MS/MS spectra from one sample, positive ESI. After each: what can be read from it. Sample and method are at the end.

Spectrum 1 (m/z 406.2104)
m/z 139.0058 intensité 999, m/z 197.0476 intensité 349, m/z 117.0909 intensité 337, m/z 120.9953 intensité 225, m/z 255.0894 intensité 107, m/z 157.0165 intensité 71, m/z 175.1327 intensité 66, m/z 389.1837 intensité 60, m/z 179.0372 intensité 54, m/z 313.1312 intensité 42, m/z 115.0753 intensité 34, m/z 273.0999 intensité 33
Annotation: Likely formula C15H32O9S ([M+NH4]+, ion C15H36NO9S+). Confidence 0.96. Retention time: 3.9 min.
Chance of each structure for C15H32O9S [M+NH4]+: 6% CC(CO)OCC(C)OCC(C)OCC(C)OCC(O)CS(=O)(=O)O (in silico); 4% CC(O)COC(C)COC(C)COC(C)COCC(O)CS(=O)(=O)O (in silico); 90% something else

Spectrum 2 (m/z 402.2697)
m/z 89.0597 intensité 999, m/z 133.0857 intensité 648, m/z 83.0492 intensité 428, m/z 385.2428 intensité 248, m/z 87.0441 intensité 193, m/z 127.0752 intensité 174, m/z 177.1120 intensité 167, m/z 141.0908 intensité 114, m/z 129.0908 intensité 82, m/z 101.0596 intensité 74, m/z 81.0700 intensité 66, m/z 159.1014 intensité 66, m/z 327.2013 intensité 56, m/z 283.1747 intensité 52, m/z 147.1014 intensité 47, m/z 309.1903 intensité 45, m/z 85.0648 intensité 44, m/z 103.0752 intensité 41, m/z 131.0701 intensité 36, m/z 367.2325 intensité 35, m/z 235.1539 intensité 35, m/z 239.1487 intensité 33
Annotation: Likely formula C17H36O9 ([M+NH4]+, ion C17H40NO9+). Likely class: Organooxygen compounds. Confidence 0.94. Retention time: 4.0 min.
Chance of each structure for C17H36O9 [M+NH4]+: 10% COCCOCCOCCOCCOCCOCCOCCOCCO; 4% CC(O)COCCOCCOCCOCCOCCOCCOCCO; 3% OCCCOCCOCCOCCOCCOCCOCCOCCO (in silico); 83% something else

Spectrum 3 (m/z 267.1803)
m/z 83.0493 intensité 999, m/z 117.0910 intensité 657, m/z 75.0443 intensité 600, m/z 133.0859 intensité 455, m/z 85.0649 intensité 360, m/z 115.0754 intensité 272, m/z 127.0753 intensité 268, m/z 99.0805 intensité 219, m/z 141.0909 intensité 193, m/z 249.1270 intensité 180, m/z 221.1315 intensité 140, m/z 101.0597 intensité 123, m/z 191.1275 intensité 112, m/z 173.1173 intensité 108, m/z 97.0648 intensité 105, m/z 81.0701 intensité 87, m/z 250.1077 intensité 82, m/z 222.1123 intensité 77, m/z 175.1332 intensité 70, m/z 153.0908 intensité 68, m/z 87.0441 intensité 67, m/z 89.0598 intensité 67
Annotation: Main product ions: 133.0859 C6H13O3+, 117.0910 C6H13O2+, 83.0493 C5H7O+, 75.0443 C3H7O2+. Likely formula C12H26O6 ([M+H]+, ion C12H27O6+). Confidence 0.98. Retention time: 4.0 min.

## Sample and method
Source given for the study: environmental samples
MS platform: Q Exactive
Preparation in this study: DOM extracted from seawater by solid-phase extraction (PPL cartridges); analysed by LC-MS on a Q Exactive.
Extract: solid-phase extraction (PPL)
Material: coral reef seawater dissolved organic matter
Method: Q Exactive LC-MS
Setting: coral reef
Study: DOM - Curacao Coral Reef
Keywords: DOM, Coral Reef, Curacao, non-targted Metabolomics
